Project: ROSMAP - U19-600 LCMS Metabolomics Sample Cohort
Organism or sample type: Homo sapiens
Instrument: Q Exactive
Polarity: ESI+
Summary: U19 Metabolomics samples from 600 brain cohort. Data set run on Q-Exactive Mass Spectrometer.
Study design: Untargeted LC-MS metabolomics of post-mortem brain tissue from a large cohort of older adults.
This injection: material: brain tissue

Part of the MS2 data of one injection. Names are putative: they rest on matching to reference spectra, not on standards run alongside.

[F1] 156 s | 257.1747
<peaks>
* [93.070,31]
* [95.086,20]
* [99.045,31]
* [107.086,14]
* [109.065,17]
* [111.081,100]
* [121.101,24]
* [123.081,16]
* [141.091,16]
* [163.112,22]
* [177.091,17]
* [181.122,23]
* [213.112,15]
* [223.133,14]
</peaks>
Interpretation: Ion formula C14H25O4+; adduct and structure open.
Assigned peaks: 93.070 C7H9+; 95.086 C7H11+; 99.045 C5H7O2+; 107.086 C8H11+; 109.065 C7H9O+; 111.081 C7H11O+; 121.101 C9H13+; 123.081 C8H11O+; 141.091 C8H13O2+; 163.112 C11H15O+ (C3H10O3 lost); 177.091 C11H13O2+ (C3H12O2 lost); 181.122 C11H17O2+ (C3H8O2 lost); 213.112 C11H17O4+ (C3H8 lost); 223.133 C13H19O3+ (CH6O lost)

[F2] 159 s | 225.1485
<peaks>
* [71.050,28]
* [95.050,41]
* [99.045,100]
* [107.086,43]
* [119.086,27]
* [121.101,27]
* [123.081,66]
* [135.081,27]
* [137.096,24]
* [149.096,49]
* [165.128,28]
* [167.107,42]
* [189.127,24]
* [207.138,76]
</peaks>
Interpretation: Ion formula C13H21O3+; adduct and structure open.
Assigned peaks: 71.050 C4H7O+; 95.050 C6H7O+; 99.045 C5H7O2+; 107.086 C8H11+; 119.086 C9H11+; 121.101 C9H13+; 123.081 C8H11O+; 135.081 C9H11O+ (C4H10O2 lost); 137.096 C9H13O+ (C4H8O2 lost); 149.096 C10H13O+ (C3H8O2 lost); 165.128 C11H17O+ (C2H4O2 lost); 167.107 C10H15O2+ (C3H6O lost); 189.127 C13H17O+ (2 H2O lost); 207.138 C13H19O2+ (H2O lost)

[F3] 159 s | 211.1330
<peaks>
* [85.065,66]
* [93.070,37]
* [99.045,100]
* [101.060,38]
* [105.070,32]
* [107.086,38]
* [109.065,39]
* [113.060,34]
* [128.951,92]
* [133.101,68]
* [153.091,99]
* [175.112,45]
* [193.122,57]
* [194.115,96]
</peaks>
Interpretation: Ion C12H19O3+, likely [M+H]+ of C12H18O3; structure open.
Assigned peaks: 85.065 C5H9O+; 93.070 C7H9+; 99.045 C5H7O2+; 101.060 C5H9O2+; 105.070 C8H9+; 107.086 C8H11+; 109.065 C7H9O+; 113.060 C6H9O2+ (C6H10O lost); 133.101 C10H13+ (C2H6O3 lost); 153.091 C9H13O2+ (C3H6O lost); 175.112 C12H15O+ (2 H2O lost); 193.122 C12H17O2+ (H2O lost)

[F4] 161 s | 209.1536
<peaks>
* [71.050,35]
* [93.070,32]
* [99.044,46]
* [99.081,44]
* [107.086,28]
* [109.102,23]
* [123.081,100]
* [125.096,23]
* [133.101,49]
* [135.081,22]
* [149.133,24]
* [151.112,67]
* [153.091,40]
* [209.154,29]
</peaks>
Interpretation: Ion formula C13H21O2+; adduct and structure open.
Assigned peaks: 71.050 C4H7O+; 93.070 C7H9+; 99.044 C5H7O2+; 99.081 C6H11O+; 107.086 C8H11+; 109.102 C8H13+; 123.081 C8H11O+ (C5H10O lost); 125.096 C8H13O+ (C5H8O lost); 133.101 C10H13+ (C3H8O2 lost); 135.081 C9H11O+ (C4H10O lost); 149.133 C11H17+ (C2H4O2 lost); 151.112 C10H15O+ (C3H6O lost); 153.091 C9H13O2+ (C4H8 lost); 209.154 C13H21O2+ precursor

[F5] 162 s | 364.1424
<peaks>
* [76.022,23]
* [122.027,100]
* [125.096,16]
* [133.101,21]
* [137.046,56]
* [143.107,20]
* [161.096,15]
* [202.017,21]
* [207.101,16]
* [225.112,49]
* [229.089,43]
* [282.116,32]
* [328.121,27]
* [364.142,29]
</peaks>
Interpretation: Ion C15H26NO7S+, likely [M+H]+ of C15H25NO7S; structure open. Likely class: Carboxylic acids and derivatives.
Assigned peaks: 76.022 C2H6NS+; 122.027 C3H8NO2S+; 125.096 C8H13O+; 133.101 C10H13+; 143.107 C8H15O2+; 161.096 C11H13O+; 202.017 C7H8NO4S+; 207.101 C12H15O3+; 225.112 C12H17O4+; 229.089 C11H17O3S+; 364.142 C15H26NO7S+ precursor

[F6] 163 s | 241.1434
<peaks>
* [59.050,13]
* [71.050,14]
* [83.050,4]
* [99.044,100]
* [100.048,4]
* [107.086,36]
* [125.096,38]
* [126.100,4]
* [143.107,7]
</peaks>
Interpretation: Ion C13H21O4+, likely [M+H]+ of C13H20O4; structure open.
Assigned peaks: 59.050 C3H7O+; 71.050 C4H7O+; 99.044 C5H7O2+; 107.086 C8H11+; 125.096 C8H13O+; 143.107 C8H15O2+ (C5H6O2 lost)
Structure candidates for C13H20O4 [M+H]+, most likely first: 6,6-dimethylundecane-2,5,7,10-tetrone, CC(=O)CCC(=O)C(C)(C)C(=O)CCC(C)=O (in silico), p=0.13; tridecane-2,5,9,12-tetrone, CC(=O)CCC(=O)CCCC(=O)CCC(C)=O, p=0.08; CC12CCC3(OO1)C(C)(C)CCC(=O)C3(C)O2, p=0.03; other, p=0.76

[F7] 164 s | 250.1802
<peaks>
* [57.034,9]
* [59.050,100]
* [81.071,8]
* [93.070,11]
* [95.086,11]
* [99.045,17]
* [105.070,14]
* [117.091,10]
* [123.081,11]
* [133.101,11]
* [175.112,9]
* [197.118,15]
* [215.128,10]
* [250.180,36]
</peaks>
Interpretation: Ion formula C15H24NO2+; adduct and structure open.
Assigned peaks: 57.034 C3H5O+; 59.050 C3H7O+; 81.071 C6H9+; 93.070 C7H9+; 95.086 C7H11+; 99.045 C5H7O2+; 105.070 C8H9+; 117.091 C6H13O2+; 123.081 C8H11O+; 133.101 C10H13+; 175.112 C12H15O+ (C3H9NO lost); 250.180 C15H24NO2+ precursor

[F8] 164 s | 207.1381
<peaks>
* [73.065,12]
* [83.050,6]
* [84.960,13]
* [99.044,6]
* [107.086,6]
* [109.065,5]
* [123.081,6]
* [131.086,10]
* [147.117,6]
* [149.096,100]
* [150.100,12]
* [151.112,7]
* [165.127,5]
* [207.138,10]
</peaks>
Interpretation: Ion formula C13H19O2+; adduct and structure open. Possibly formed in the source.
Assigned peaks: 73.065 C4H9O+; 83.050 C5H7O+; 99.044 C5H7O2+; 107.086 C8H11+; 109.065 C7H9O+ (C6H10O lost); 123.081 C8H11O+ (C5H8O lost); 131.086 C10H11+ (C3H8O2 lost); 147.117 C11H15+ (C2H4O2 lost); 149.096 C10H13O+ (C3H6O lost); 151.112 C10H15O+ (C3H4O lost); 165.127 C11H17O+ (C2H2O lost); 207.138 C13H19O2+ precursor

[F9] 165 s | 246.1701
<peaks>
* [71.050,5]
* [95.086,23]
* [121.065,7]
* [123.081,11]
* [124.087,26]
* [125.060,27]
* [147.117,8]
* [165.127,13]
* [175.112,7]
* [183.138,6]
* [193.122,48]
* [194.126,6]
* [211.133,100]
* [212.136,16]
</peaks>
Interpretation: Ion C12H24NO4+, likely [M+NH4]+ of C12H20O4; structure open.
Assigned peaks: 71.050 C4H7O+; 95.086 C7H11+; 121.065 C8H9O+; 123.081 C8H11O+; 125.060 C7H9O2+; 147.117 C11H15+ (CH9NO4 lost); 165.127 C11H17O+ (CH7NO3 lost); 175.112 C12H15O+ (H9NO3 lost); 183.138 C11H19O2+ (CH5NO2 lost); 193.122 C12H17O2+ (2 H2O + NH3 lost); 211.133 C12H19O3+ (H2O + NH3 lost)

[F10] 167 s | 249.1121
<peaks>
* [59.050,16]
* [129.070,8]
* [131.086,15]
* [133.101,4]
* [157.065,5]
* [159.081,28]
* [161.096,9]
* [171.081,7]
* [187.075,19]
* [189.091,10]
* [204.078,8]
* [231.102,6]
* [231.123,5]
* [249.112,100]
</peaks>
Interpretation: Ion formula C14H17O4+; adduct and structure open.
Assigned peaks: 59.050 C3H7O+; 129.070 C10H9+; 131.086 C10H11+; 133.101 C10H13+; 157.065 C11H9O+ (C3H8O3 lost); 159.081 C11H11O+ (C3H6O3 lost); 161.096 C11H13O+ (C3H4O3 lost); 171.081 C12H11O+ (C2H6O3 lost); 187.075 C12H11O2+ (C2H6O2 lost); 189.091 C12H13O2+ (C2H4O2 lost); 204.078 C12H12O3+•; 231.102 C14H15O3+ (H2O lost); 249.112 C14H17O4+ precursor

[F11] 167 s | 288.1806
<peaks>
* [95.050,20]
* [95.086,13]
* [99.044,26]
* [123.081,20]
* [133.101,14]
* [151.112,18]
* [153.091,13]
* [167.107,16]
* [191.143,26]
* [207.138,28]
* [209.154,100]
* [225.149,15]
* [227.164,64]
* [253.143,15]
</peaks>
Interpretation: Ion formula C14H26NO5+; adduct and structure open.
Assigned peaks: 95.050 C6H7O+; 95.086 C7H11+; 99.044 C5H7O2+; 123.081 C8H11O+; 133.101 C10H13+; 151.112 C10H15O+; 153.091 C9H13O2+; 167.107 C10H15O2+; 191.143 C13H19O+ (CH7NO4 lost); 207.138 C13H19O2+ (CH7NO3 lost); 209.154 C13H21O2+ (CH5NO3 lost); 225.149 C13H21O3+ (CH5NO2 lost); 227.164 C13H23O3+ (CH3NO2 lost)

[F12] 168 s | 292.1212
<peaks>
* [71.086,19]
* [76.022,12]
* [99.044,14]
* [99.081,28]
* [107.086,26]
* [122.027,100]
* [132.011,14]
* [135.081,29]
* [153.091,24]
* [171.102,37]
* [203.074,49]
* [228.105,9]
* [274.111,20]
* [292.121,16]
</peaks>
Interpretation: Ion C12H22NO5S+, likely [M+H]+ of C12H21NO5S; structure open. Likely class: Carboxylic acids and derivatives.
Assigned peaks: 71.086 C5H11+; 76.022 C2H6NS+; 99.044 C5H7O2+; 99.081 C6H11O+; 107.086 C8H11+; 122.027 C3H8NO2S+; 132.011 C4H6NO2S+; 135.081 C9H11O+; 153.091 C9H13O2+; 171.102 C9H15O3+; 203.074 C9H15O3S+ (C3H7NO2 lost); 228.105 C11H18NO2S+ (CH2O2 + H2O lost); 274.111 C12H20NO4S+ (H2O lost); 292.121 C12H22NO5S+ precursor

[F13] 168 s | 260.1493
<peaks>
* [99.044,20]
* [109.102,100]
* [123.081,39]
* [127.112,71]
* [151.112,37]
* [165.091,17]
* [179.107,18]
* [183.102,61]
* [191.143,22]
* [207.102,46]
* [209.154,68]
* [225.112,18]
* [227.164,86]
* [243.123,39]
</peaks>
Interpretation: Ion C12H22NO5+, likely [M+NH4]+ of C12H18O5; structure open.
Assigned peaks: 99.044 C5H7O2+; 109.102 C8H13+; 123.081 C8H11O+; 127.112 C8H15O+; 151.112 C10H15O+; 165.091 C10H13O2+ (C2H9NO3 lost); 179.107 C11H15O2+ (CH7NO3 lost); 183.102 C10H15O3+ (C2H7NO2 lost); 207.102 C12H15O3+ (2 H2O + NH3 lost); 225.112 C12H17O4+ (H2O + NH3 lost); 243.123 C12H19O5+ (NH3 lost)

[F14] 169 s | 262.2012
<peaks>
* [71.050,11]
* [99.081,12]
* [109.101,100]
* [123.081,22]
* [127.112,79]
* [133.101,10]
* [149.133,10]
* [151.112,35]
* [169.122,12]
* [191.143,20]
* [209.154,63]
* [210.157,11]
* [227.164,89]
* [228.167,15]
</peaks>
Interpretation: Ion C13H28NO4+, likely [M+NH4]+ of C13H24O4; structure open.
Assigned peaks: 71.050 C4H7O+; 99.081 C6H11O+; 109.101 C8H13+; 123.081 C8H11O+; 127.112 C8H15O+; 133.101 C10H13+; 149.133 C11H17+; 151.112 C10H15O+; 169.122 C10H17O2+ (C3H11NO2 lost); 191.143 C13H19O+ (H9NO3 lost); 209.154 C13H21O2+ (2 H2O + NH3 lost); 227.164 C13H23O3+ (H2O + NH3 lost)
Structure candidates for C13H24O4 [M+NH4]+, most likely first: CC(=O)CCC(O)C1(C)CCC(C(C)(C)O)O1, p=0.11; other, p=0.89

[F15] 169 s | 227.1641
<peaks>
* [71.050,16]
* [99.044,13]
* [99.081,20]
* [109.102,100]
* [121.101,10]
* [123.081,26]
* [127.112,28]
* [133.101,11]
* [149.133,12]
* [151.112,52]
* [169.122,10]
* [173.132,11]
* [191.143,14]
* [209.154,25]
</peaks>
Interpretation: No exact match. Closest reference: 7-methylidene-10-oxo-4-propan-2-ylundec-5-enoic acid, C=C(C=CC(CCC(=O)O)C(C)C)CCC(C)=O ([M+H]+ 253.1798), shifted by -26.0157 (-C2H2). That gives C13H22O3 ([M+H]+). The scaffold is a hypothesis. May be an in-source fragment of F11.
Assigned peaks: 71.050 C4H7O+; 99.044 C5H7O2+; 109.102 C8H13+; 121.101 C9H13+; 123.081 C8H11O+; 127.112 C8H15O+; 133.101 C10H13+ (C3H10O3 lost); 149.133 C11H17+ (C2H6O3 lost); 151.112 C10H15O+ (C3H8O2 lost); 169.122 C10H17O2+ (C3H6O lost); 173.132 C13H17+ (3 H2O lost); 191.143 C13H19O+ (2 H2O lost); 209.154 C13H21O2+ (H2O lost)

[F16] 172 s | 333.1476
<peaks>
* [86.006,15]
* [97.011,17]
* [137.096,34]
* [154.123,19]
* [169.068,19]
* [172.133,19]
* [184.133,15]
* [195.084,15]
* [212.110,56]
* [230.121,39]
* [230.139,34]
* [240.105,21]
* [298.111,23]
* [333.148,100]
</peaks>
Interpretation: Ion C14H25N2O5S+, likely [M+H]+ of C14H24N2O5S; structure open. Likely class: Carboxylic acids and derivatives.
Assigned peaks: 86.006 C3H4NS+; 97.011 C5H5S+; 137.096 C9H13O+; 154.123 C9H16NO+; 169.068 C9H13OS+; 172.133 C9H18NO2+; 184.133 C10H18NO2+; 195.084 C11H15OS+; 212.110 C11H18NOS+; 230.121 C11H20NO2S+; 230.139 C11H20NO4+; 240.105 C12H18NO2S+ (C2H7NO3 lost); 298.111 C14H20NO4S+ (H2O + NH3 lost); 333.148 C14H25N2O5S+ precursor
Structure candidates for C14H24N2O5S [M+H]+, most likely first: O=C(O)CCCCCCCC1NC(C(=O)NCC(=O)O)CS1 (in silico), p=0.17; other, p=0.83

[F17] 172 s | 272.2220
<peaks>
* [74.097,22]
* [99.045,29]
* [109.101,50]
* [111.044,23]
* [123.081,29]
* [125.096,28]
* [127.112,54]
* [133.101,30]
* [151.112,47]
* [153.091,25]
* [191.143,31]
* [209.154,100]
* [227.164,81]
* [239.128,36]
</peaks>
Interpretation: Ion formula C15H30NO3+; adduct and structure open.
Assigned peaks: 99.045 C5H7O2+; 109.101 C8H13+; 111.044 C6H7O2+; 123.081 C8H11O+; 125.096 C8H13O+; 127.112 C8H15O+; 133.101 C10H13+; 191.143 C13H19O+ (C2H11NO2 lost); 209.154 C13H21O2+ (C2H9NO lost); 227.164 C13H23O3+ (C2H7N lost)

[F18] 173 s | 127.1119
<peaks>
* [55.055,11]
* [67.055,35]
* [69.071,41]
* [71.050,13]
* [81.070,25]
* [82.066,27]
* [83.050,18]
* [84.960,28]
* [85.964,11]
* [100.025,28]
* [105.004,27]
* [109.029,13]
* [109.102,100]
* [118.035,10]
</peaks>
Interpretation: Ion formula C8H15O+; adduct and structure open.
Assigned peaks: 55.055 C4H7+ (C4H8O lost); 67.055 C5H7+ (C3H8O lost); 69.071 C5H9+ (C3H6O lost); 71.050 C4H7O+ (C4H8 lost); 81.070 C6H9+ (C2H6O lost); 83.050 C5H7O+ (C3H8 lost); 109.102 C8H13+ (H2O lost)
Structure candidates for C8H14O [M+H]+, most likely first: sulcatone, CC(=O)CCC=C(C)C, p=0.17; 5-Octen-2-one, CCC=CCCC(C)=O, p=0.05; 5-Methyl-5-hepten-2-one, CC=C(C)CCC(C)=O, p=0.05; other, p=0.73

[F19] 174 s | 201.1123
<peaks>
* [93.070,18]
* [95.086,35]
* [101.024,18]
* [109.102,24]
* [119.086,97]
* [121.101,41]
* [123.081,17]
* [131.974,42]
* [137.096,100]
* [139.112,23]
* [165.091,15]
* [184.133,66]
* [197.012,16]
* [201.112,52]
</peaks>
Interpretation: Ion C10H17O4+, likely [M+H]+ of C10H16O4; structure open.
Assigned peaks: 93.070 C7H9+; 95.086 C7H11+; 101.024 C4H5O3+; 109.102 C8H13+ (C2H4O4 lost); 119.086 C9H11+ (CH6O4 lost); 121.101 C9H13+ (CH4O4 lost); 123.081 C8H11O+ (C2H6O3 lost); 137.096 C9H13O+ (CH2O2 + H2O lost); 139.112 C9H15O+ (CH2O3 lost); 165.091 C10H13O2+ (2 H2O lost); 201.112 C10H17O4+ precursor

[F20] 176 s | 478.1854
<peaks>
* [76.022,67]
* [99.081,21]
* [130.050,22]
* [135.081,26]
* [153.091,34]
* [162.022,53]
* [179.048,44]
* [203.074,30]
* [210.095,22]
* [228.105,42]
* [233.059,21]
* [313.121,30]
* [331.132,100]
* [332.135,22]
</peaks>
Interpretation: Ion C19H32N3O9S+, likely [M+H]+ of C19H31N3O9S; structure open. Likely class: Carboxylic acids and derivatives.
Assigned peaks: 76.022 C2H6NS+; 99.081 C6H11O+; 130.050 C5H8NO3+; 135.081 C9H11O+; 153.091 C9H13O2+; 162.022 C5H8NO3S+; 179.048 C5H11N2O3S+; 203.074 C9H15O3S+; 210.095 C11H16NOS+; 228.105 C11H18NO2S+; 233.059 C8H13N2O4S+; 331.132 C14H23N2O5S+
Structure candidates for C19H31N3O9S [M+H]+, most likely first: CCCCCC(=O)C(CC(=O)O)SCC(NC(=O)CCC(N)C(=O)O)C(=O)NCC(=O)O (in silico), p=0.05; NC(CCC(=O)NC(CSC1CC(=O)OC1CCCCCO)C(=O)NCC(=O)O)C(=O)O (in silico), p=0.04; CCCCCC(=O)CC(SCC(NC(=O)CCC(N)C(=O)O)C(=O)NCC(=O)O)C(=O)O (in silico), p=0.03; other, p=0.88

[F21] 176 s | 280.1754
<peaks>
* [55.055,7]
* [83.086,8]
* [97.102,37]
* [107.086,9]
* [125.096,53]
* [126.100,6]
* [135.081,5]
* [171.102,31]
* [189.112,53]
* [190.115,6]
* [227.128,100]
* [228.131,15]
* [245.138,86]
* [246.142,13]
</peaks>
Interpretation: Ion C12H26NO6+, likely [M+NH4]+ of C12H22O6; structure open.
Assigned peaks: 55.055 C4H7+; 83.086 C6H11+; 97.102 C7H13+; 107.086 C8H11+; 125.096 C8H13O+; 135.081 C9H11O+; 171.102 C9H15O3+; 189.112 C9H17O4+ (C3H9NO2 lost); 227.128 C12H19O4+ (2 H2O + NH3 lost); 245.138 C12H21O5+ (H2O + NH3 lost)

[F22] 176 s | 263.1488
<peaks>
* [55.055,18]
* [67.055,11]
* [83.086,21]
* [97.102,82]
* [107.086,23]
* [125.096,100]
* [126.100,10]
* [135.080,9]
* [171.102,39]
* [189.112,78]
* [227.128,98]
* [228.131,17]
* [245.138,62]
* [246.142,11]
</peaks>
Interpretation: Tentative: MG 9:1;O2 (C12H22O6, [M+H]+). Belongs to monoacylglycerol.
Assigned peaks: 55.055 C4H7+; 67.055 C5H7+; 83.086 C6H11+; 97.102 C7H13+; 107.086 C8H11+; 125.096 C8H13O+; 135.080 C9H11O+; 171.102 C9H15O3+ (C3H8O3 lost); 189.112 C9H17O4+ (C3H6O2 lost); 227.128 C12H19O4+ (2 H2O lost); 245.138 C12H21O5+ (H2O lost)

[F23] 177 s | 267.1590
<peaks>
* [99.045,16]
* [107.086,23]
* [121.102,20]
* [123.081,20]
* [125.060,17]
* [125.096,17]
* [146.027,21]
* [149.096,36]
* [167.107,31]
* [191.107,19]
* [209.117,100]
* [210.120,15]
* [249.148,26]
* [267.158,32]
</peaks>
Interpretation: Ion formula C15H23O4+; adduct and structure open.
Assigned peaks: 99.045 C5H7O2+; 107.086 C8H11+; 121.102 C9H13+; 123.081 C8H11O+; 125.060 C7H9O2+; 125.096 C8H13O+; 149.096 C10H13O+; 167.107 C10H15O2+; 191.107 C12H15O2+ (C3H8O2 lost); 209.117 C12H17O3+ (C3H6O lost); 249.148 C15H21O3+ (H2O lost); 267.158 C15H23O4+ precursor

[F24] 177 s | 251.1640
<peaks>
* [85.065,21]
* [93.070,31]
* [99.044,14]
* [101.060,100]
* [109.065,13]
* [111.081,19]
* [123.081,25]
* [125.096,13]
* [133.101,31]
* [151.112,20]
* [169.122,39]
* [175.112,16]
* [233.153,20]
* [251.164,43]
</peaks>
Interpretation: Ion formula C15H23O3+; adduct and structure open.
Assigned peaks: 85.065 C5H9O+; 93.070 C7H9+; 99.044 C5H7O2+; 101.060 C5H9O2+; 109.065 C7H9O+; 111.081 C7H11O+; 123.081 C8H11O+; 125.096 C8H13O+; 133.101 C10H13+; 151.112 C10H15O+; 169.122 C10H17O2+ (C5H6O lost); 175.112 C12H15O+ (C3H8O2 lost); 233.153 C15H21O2+ (H2O lost); 251.164 C15H23O3+ precursor

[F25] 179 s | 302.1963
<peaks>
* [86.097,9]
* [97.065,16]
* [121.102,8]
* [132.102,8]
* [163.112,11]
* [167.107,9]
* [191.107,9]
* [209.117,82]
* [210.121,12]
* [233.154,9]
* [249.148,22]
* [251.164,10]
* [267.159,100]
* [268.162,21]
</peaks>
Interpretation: Ion C15H28NO5+, likely [M+NH4]+ of C15H24O5; structure open.
Assigned peaks: 97.065 C6H9O+; 121.102 C9H13+; 163.112 C11H15O+; 167.107 C10H15O2+; 191.107 C12H15O2+; 209.117 C12H17O3+ (C3H11NO2 lost); 249.148 C15H21O3+ (2 H2O + NH3 lost); 267.159 C15H23O4+ (H2O + NH3 lost)

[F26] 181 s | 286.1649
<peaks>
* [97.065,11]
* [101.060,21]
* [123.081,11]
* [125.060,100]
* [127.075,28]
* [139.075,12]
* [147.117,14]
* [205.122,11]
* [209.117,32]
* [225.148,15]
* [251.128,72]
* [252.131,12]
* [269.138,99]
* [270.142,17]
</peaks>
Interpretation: Ion C14H24NO5+, likely [M+NH4]+ of C14H20O5; structure open.
Assigned peaks: 97.065 C6H9O+; 101.060 C5H9O2+; 123.081 C8H11O+; 125.060 C7H9O2+; 127.075 C7H11O2+; 139.075 C8H11O2+; 147.117 C11H15+; 205.122 C13H17O2+ (CH7NO3 lost); 209.117 C12H17O3+ (C2H7NO2 lost); 225.148 C13H21O3+ (CH3NO2 lost); 251.128 C14H19O4+ (H2O + NH3 lost); 269.138 C14H21O5+ (NH3 lost)

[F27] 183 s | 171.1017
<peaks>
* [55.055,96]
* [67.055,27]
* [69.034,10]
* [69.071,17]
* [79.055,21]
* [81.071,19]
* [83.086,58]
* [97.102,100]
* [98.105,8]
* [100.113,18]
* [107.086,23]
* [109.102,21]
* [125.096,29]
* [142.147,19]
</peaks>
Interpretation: Ion C9H15O3+, likely [M+H]+ of C9H14O3; structure open.
Assigned peaks: 55.055 C4H7+; 67.055 C5H7+; 69.034 C4H5O+; 69.071 C5H9+; 79.055 C6H7+ (C3H8O3 lost); 81.071 C6H9+ (C3H6O3 lost); 83.086 C6H11+ (C3H4O3 lost); 97.102 C7H13+ (C2H2O3 lost); 107.086 C8H11+ (CH2O2 + H2O lost); 109.102 C8H13+ (CH2O3 lost); 125.096 C8H13O+ (CH2O2 lost)

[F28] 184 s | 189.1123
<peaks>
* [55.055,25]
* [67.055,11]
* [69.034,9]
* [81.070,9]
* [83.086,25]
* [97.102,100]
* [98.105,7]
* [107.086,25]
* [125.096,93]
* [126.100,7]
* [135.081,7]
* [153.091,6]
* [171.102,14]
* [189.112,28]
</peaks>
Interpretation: [M+H]+, C9H16O4, O=C(O)CCCCCCCC(=O)O, Azelaic acid [level 2]. (Fatty Acyls).
Assigned peaks: 55.055 C4H7+; 67.055 C5H7+; 69.034 C4H5O+; 81.070 C6H9+; 83.086 C6H11+; 97.102 C7H13+ (C2H4O4 lost); 107.086 C8H11+ (CH6O4 lost); 125.096 C8H13O+ (CH2O2 + H2O lost); 135.081 C9H11O+ (3 H2O lost); 153.091 C9H13O2+ (2 H2O lost); 171.102 C9H15O3+ (H2O lost); 189.112 C9H17O4+ precursor

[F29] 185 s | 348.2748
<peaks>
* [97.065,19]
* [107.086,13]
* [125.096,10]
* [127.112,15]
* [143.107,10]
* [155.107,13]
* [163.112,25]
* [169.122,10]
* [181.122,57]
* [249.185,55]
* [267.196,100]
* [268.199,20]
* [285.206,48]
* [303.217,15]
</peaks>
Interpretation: Ion C18H38NO5+, likely [M+NH4]+ of C18H34O5; structure open.
Assigned peaks: 97.065 C6H9O+; 107.086 C8H11+; 125.096 C8H13O+; 127.112 C8H15O+; 143.107 C8H15O2+; 155.107 C9H15O2+; 163.112 C11H15O+; 169.122 C10H17O2+; 181.122 C11H17O2+; 249.185 C16H25O2+ (C2H13NO3 lost); 267.196 C16H27O3+ (C2H11NO2 lost); 285.206 C16H29O4+ (C2H9NO lost); 303.217 C16H31O5+ (C2H7N lost)

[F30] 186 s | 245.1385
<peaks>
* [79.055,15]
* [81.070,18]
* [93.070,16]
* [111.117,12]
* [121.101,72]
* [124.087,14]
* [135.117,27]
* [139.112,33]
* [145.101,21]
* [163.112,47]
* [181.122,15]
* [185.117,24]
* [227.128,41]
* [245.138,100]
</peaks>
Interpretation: Ion C12H21O5+, likely [M+H]+ of C12H20O5; structure open.
Assigned peaks: 79.055 C6H7+; 81.070 C6H9+; 93.070 C7H9+; 111.117 C8H15+; 121.101 C9H13+; 135.117 C10H15+; 139.112 C9H15O+; 145.101 C11H13+; 163.112 C11H15O+ (CH6O4 lost); 181.122 C11H17O2+ (CH2O2 + H2O lost); 185.117 C10H17O3+ (C2H4O2 lost); 227.128 C12H19O4+ (H2O lost); 245.138 C12H21O5+ precursor
Structure candidates for C12H20O5 [M+H]+, most likely first: Pandangolide 1a, CC1CCCCCC(O)C(=O)C(O)CC(=O)O1, p=0.09; 6-[5-(carboxymethyl)oxolan-2-yl]hexanoic acid, O=C(O)CCCCCC1CCC(CC(=O)O)O1, p=0.05; O=C(O)CCCCCCCC1OC(=O)CC1O, p=0.03; other, p=0.83

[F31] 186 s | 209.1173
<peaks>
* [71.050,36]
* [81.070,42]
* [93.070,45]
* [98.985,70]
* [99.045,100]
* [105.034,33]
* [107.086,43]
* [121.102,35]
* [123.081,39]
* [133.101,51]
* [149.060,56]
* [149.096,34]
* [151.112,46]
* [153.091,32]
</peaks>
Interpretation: Ion formula C12H17O3+; adduct and structure open.
Assigned peaks: 71.050 C4H7O+; 81.070 C6H9+; 93.070 C7H9+; 99.045 C5H7O2+; 105.034 C7H5O+; 107.086 C8H11+; 121.102 C9H13+ (C3H4O3 lost); 123.081 C8H11O+ (C4H6O2 lost); 133.101 C10H13+ (C2H4O3 lost); 149.060 C9H9O2+ (C3H8O lost); 149.096 C10H13O+ (C2H4O2 lost); 151.112 C10H15O+ (C2H2O2 lost); 153.091 C9H13O2+ (C3H4O lost)

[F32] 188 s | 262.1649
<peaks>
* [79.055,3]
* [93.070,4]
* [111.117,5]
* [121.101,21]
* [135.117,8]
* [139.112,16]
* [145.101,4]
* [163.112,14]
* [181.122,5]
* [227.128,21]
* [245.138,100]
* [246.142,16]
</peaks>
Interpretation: Ion formula C12H24NO5+; adduct and structure open.
Assigned peaks: 111.117 C8H15+; 121.101 C9H13+; 135.117 C10H15+; 139.112 C9H15O+; 163.112 C11H15O+ (CH9NO4 lost); 181.122 C11H17O2+ (CH7NO3 lost); 227.128 C12H19O4+ (H2O + NH3 lost); 245.138 C12H21O5+ (NH3 lost)

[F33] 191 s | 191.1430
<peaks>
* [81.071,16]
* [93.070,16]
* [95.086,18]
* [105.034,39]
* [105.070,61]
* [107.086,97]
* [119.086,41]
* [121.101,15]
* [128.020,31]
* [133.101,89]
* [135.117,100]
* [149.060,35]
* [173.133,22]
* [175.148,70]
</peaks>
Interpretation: Ion formula C13H19O+; adduct and structure open.
Assigned peaks: 81.071 C6H9+; 93.070 C7H9+ (C6H10O lost); 95.086 C7H11+ (C6H8O lost); 105.034 C7H5O+ (C6H14 lost); 105.070 C8H9+ (C5H10O lost); 107.086 C8H11+ (C5H8O lost); 119.086 C9H11+ (C4H8O lost); 121.101 C9H13+ (C4H6O lost); 133.101 C10H13+ (C3H6O lost); 135.117 C10H15+ (C3H4O lost); 173.133 C13H17+ (H2O lost)
